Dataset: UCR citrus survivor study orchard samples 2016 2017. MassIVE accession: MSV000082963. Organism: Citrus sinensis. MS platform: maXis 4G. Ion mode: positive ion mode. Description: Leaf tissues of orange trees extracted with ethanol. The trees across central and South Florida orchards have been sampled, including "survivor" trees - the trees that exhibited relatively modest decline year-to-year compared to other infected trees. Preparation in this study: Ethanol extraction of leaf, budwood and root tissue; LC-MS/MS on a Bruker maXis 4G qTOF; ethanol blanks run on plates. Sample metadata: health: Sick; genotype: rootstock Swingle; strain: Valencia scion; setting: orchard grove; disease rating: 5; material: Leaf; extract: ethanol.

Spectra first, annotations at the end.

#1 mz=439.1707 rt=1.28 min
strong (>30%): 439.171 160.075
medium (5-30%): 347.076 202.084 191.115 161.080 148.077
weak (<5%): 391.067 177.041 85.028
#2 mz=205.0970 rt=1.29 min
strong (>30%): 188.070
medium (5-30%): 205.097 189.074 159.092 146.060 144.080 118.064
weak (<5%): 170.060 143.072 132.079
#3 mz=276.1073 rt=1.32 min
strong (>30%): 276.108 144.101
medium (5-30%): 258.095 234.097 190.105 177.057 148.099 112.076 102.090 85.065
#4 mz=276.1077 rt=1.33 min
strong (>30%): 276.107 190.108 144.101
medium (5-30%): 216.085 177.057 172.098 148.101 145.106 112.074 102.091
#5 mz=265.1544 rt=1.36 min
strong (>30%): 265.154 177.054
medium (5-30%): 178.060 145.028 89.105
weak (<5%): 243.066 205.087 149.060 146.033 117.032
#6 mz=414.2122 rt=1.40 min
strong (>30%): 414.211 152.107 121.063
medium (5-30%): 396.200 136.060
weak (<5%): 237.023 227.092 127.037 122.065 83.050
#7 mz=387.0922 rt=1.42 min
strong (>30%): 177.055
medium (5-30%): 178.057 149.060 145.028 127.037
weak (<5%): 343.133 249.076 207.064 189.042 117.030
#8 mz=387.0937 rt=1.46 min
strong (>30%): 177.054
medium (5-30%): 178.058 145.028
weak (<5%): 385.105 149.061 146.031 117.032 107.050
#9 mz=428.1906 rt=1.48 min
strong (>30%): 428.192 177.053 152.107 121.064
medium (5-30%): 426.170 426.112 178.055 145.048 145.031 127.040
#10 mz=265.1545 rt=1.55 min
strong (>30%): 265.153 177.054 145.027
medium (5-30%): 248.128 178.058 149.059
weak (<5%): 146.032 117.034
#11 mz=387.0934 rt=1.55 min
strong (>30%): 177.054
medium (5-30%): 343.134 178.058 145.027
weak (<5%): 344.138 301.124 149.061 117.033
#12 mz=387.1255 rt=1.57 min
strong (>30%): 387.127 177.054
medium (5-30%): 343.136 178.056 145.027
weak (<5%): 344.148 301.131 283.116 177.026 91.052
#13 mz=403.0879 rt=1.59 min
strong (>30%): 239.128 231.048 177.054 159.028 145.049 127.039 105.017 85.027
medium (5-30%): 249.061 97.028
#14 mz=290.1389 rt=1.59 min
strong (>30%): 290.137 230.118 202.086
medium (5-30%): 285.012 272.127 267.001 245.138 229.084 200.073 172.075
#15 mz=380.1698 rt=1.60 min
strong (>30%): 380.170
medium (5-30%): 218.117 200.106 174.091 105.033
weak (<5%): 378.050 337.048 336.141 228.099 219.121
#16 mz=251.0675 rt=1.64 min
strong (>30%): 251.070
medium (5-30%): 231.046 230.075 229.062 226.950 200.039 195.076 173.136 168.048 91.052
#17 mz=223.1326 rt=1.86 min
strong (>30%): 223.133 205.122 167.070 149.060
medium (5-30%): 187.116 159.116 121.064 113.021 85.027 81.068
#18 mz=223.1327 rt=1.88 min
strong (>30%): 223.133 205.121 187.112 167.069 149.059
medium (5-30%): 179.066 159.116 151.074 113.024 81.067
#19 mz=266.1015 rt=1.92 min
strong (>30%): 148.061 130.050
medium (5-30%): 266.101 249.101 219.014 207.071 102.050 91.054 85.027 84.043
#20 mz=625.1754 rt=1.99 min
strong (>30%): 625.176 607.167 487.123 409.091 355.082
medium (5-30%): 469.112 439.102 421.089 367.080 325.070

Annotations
1 (439.1707): C20H27N2O9+; most likely C20H26N2O9 as [M+H]+. No structure assigned.
Structure candidates for C20H26N2O9 [M+H]+, most likely first: CNCCc1c[nH]c2ccc(OC3OC(COC(=O)CC(=O)O)C(O)C(O)C3O)cc12 (in silico), p=18%; something else, p=82%
Peaks: 85.028 = C4H5O2+; 160.075 = C10H10NO+; 202.084 = C12H12NO2+; 347.076 = C17H15O8+ (loss of C3H12N2O); 439.171 = precursor
2 (205.0970): Putatively Tryptophan (C11H12N2O2, [M+H]+): c12ccccc1[nH]cc2CC(N)C(=O)O Could also be O=C(O)CNCc1c[nH]c2ccccc12.
Peaks: 118.064 = C8H8N+ (loss of C3H5NO2); 132.079 = C9H10N+ (loss of C2H3NO2); 144.080 = C10H10N+ (loss of CH3NO2); 146.060 = C9H8NO+ (loss of C2H5NO); 159.092 = C10H11N2+ (loss of CH2O2); 170.060 = C11H8NO+ (loss of H2O + NH3); 188.070 = C11H10NO2+ (loss of NH3); 205.097 = precursor
3 (276.1073): C11H18NO7+; most likely C11H17NO7 as [M+H]+. No structure assigned. Likely class: Carboxylic acids and derivatives.
Peaks: 85.065 = C5H9O+ (loss of C6H9NO6); 102.090 = C5H12NO+ (loss of C6H6O6); 112.076 = C6H10NO+ (loss of C5H8O6); 144.101 = C7H14NO2+ (loss of C4H4O5); 190.105 = C8H16NO4+ (loss of C3H2O3); 234.097 = C9H16NO6+ (loss of C2H2O); 258.095 = C11H16NO6+ (loss of H2O); 276.108 = precursor
4 (276.1077): C11H18NO7+; most likely C11H17NO7 as [M+H]+. No structure assigned. Likely class: Carboxylic acids and derivatives.
Peaks: 102.091 = C5H12NO+ (loss of C6H6O6); 144.101 = C7H14NO2+ (loss of C4H4O5); 190.108 = C8H16NO4+ (loss of C3H2O3); 216.085 = C9H14NO5+ (loss of C2H4O2); 276.107 = precursor
5 (265.1544): [M+H]+ of C14H20N2O3: Feruloylputrescine, COc1cc(C=CC(=O)NCCCCN)ccc1O. Estimated probability 0.95.
Structure candidates for C14H20N2O3 [M+H]+, most likely first: Feruloylputrescine, COc1cc(C=CC(=O)NCCCCN)ccc1O, p=95%; something else, p=5%
Peaks: 145.028 = C9H5O2+ (loss of C5H16N2O); 177.054 = C10H9O3+ feruloyl acylium; 265.154 = precursor
6 (414.2122): Ion C20H32NO8+; neutral C20H31NO8, RDBE 6; structure open.
Peaks: 83.050 = C5H7O+; 121.063 = C8H9O+; 127.037 = C6H7O3+; 136.060 = C4H10NO4+; 152.107 = C9H14NO+; 227.092 = C11H15O5+ (loss of C9H17NO3); 396.200 = C20H30NO7+ (loss of H2O); 414.211 = precursor
7 (387.0922): C16H19O11+; most likely C16H18O11 as [M+H]+. No structure assigned. Estimated probability 0.94.
Structure candidates for C16H18O11 [M+H]+, most likely first: O-Feruloylgalactaric acid, COc1cc(C=CC(=O)OC(C(=O)O)C(O)C(O)C(O)C(=O)O)ccc1O, p=30%; something else, p=70%
Peaks: 127.037 = C6H7O3+; 145.028 = C9H5O2+; 149.060 = C9H9O2+; 177.055 = C10H9O3+
8 (387.0937): C16H19O11+; most likely C16H18O11 as [M+H]+. No structure assigned.
Structure candidates for C16H18O11 [M+H]+, most likely first: O-Feruloylgalactaric acid, COc1cc(C=CC(=O)OC(C(=O)O)C(O)C(O)C(O)C(=O)O)ccc1O, p=30%; something else, p=70%
Peaks: 145.028 = C9H5O2+; 177.054 = C10H9O3+
9 (428.1906): Unknown.
10 (265.1545): Feruloylputrescine, C14H20N2O3, [M+H]+, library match (level 2). SMILES COc1cc(C=CC(=O)NCCCCN)ccc1O.
Peaks: 117.034 = C8H5O+ (loss of C6H16N2O2); 145.027 = C9H5O2+ (loss of C5H16N2O); 149.059 = C9H9O2+ (piece *C=Cc1ccc(O)c(OC)c1); 177.054 = C10H9O3+ feruloyl acylium; 248.128 = C14H18NO3+ (loss of NH3); 265.153 = precursor
11 (387.0934): C16H19O11+; most likely C16H18O11 as [M+H]+. No structure assigned.
Structure candidates for C16H18O11 [M+H]+, most likely first: O-Feruloylgalactaric acid, COc1cc(C=CC(=O)OC(C(=O)O)C(O)C(O)C(O)C(=O)O)ccc1O, p=30%; something else, p=70%
Peaks: 145.027 = C9H5O2+; 149.061 = C9H9O2+; 177.054 = C10H9O3+
12 (387.1255): No confident match or formula.
13 (403.0879): C16H19O12+; most likely C16H18O12 as [M+H]+. No structure assigned. Estimated probability 0.93.
Peaks: 85.027 = C4H5O2+; 97.028 = C5H5O2+; 105.017 = C3H5O4+; 127.039 = C6H7O3+; 145.049 = C6H9O4+; 159.028 = C6H7O5+; 177.054 = C10H9O3+; 231.048 = C9H11O7+ (loss of C7H8O5); 249.061 = C9H13O8+ (loss of C7H6O4)
14 (290.1389): C16H20NO4+; most likely C16H19NO4 as [M+H]+. No structure assigned. Likely class: Quinolines and derivatives. Estimated probability 0.95.
Peaks: 172.075 = C11H10NO+ (loss of C5H10O3); 202.086 = C12H12NO2+ (loss of C4H8O2); 229.084 = C14H13O3+ (loss of C2H7NO); 230.118 = C14H16NO2+ (loss of C2H4O2); 272.127 = C16H18NO3+ (loss of H2O); 290.137 = precursor
15 (380.1698): C19H26NO7+; most likely C19H25NO7 as [M+H]+. No structure assigned.
Peaks: 105.033 = C7H5O+; 174.091 = C11H12NO+; 200.106 = C13H14NO+ (loss of C6H12O6); 218.117 = C13H16NO2+ (loss of C6H10O5); 336.141 = C17H22NO6+ (loss of C2H4O); 380.170 = precursor
16 (251.0675): Not annotated.
17 (223.1326): Ion formula C13H19O3+; adduct and structure open.
Peaks: 121.064 = C8H9O+ (loss of C5H10O2); 149.060 = C9H9O2+ (loss of C4H10O); 159.116 = C12H15+ (loss of CH2O2 + H2O); 167.070 = C9H11O3+ (loss of C4H8); 205.122 = C13H17O2+ (loss of H2O); 223.133 = precursor
18 (223.1327): Ion formula C13H19O3+; adduct and structure open.
Peaks: 113.024 = C5H5O3+ (loss of C8H14); 149.059 = C9H9O2+ (loss of C4H10O); 159.116 = C12H15+ (loss of CH2O2 + H2O); 167.069 = C9H11O3+ (loss of C4H8); 187.112 = C13H15O+ (loss of 2 H2O); 205.121 = C13H17O2+ (loss of H2O); 223.133 = precursor
19 (266.1015): C13H15NO5, [M+H]+: N-Phenylacetylglutamic acid or an isomer (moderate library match). O=C(O)CCC(NC(=O)Cc1ccccc1)C(=O)O.
Peaks: 85.027 = C4H5O2+ (loss of C9H11NO3); 91.054 = C7H7+ (loss of C6H9NO5); 130.050 = C5H8NO3+ (loss of C8H8O2); 148.061 = C5H10NO4+ (loss of C8H6O); 266.101 = precursor
20 (625.1754): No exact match. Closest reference: 5,7-dihydroxy-3-(4-hydroxyphenyl)-6,8-bis[3,4,5-trihydroxy-6-(hydroxymethyl)oxan-2-yl]chromen-4-one, O=c1c(-c2ccc(O)cc2)coc2c(C3OC(CO)C(O)C(O)C3O)c(O)c(C3OC(CO)C(O)C(O)C3O)c(O)c12 ([M+H]+ 595.1657), shifted by +30.0106 (+CH2O). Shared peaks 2, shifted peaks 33. Formula C28H32O16, [M+H]+. The formula is firmer than the structure.
Peaks: 325.070 = C18H13O6+; 355.082 = C19H15O7+; 367.080 = C20H15O7+; 487.123 = C24H23O11+ (loss of C4H10O5); 625.176 = precursor
